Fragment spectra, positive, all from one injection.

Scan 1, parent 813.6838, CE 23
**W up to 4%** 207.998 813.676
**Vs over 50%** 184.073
C47H94N2O6P+; most likely C47H93N2O6P as [M+H]+. No structure assigned. tR 9.0 min.
Fragment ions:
184.073 C5H15NO4P+
813.676 C47H94N2O6P+ precursor

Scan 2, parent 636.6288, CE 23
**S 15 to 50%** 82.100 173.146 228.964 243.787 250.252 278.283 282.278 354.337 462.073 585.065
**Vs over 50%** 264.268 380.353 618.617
Head-group and chain ions give ceramide: Cer 18:1;O2/23:0, C41H81NO3, [M+H]+. tR 9.1 min.
Fragment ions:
250.252 C17H32N+
264.268 C18H34N+
354.337 C22H44NO2+
380.353 C24H46NO2+
618.617 C41H80NO2+ (loss of H2O)

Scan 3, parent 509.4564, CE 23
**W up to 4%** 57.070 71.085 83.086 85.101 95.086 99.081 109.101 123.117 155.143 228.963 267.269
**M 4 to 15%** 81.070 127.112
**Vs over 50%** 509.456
Composition C32H61O4+; not identified further. Class: Glycerolipids. May be an in-source fragment. tR 9.1 min.
Fragment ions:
57.070 C4H9+
71.085 C5H11+
81.070 C6H9+
83.086 C6H11+
85.101 C6H13+
95.086 C7H11+
99.081 C6H11O+
109.101 C8H13+
123.117 C9H15+
127.112 C8H15O+
155.143 C10H19O+
267.269 C18H35O+
509.456 C32H61O4+ precursor

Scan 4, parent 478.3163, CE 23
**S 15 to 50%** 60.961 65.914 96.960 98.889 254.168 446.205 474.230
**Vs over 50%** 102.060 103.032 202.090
Not annotated. tR 9.1 min.

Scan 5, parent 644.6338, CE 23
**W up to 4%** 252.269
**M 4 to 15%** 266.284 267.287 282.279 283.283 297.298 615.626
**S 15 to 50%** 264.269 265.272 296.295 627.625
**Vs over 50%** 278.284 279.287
Lipid: Cer 43:2;O2 (C43H83NO3, [M+H-H2O]+). Only the total of carbons and double bonds is known. tR 9.1 min.
Fragment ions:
264.269 C18H34N+
266.284 C18H36N+
278.284 C19H36N+
282.279 C18H36NO+
296.295 C19H38NO+

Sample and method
Organism or sample type: Homo sapiens
Acquired on: Thermo Orbitrap Exploris 240
Material: cultured fibroblast cells
Time: 48 hours post infection
Treatment: mock infection
Strain: HFF-hTERT fibroblasts
Sample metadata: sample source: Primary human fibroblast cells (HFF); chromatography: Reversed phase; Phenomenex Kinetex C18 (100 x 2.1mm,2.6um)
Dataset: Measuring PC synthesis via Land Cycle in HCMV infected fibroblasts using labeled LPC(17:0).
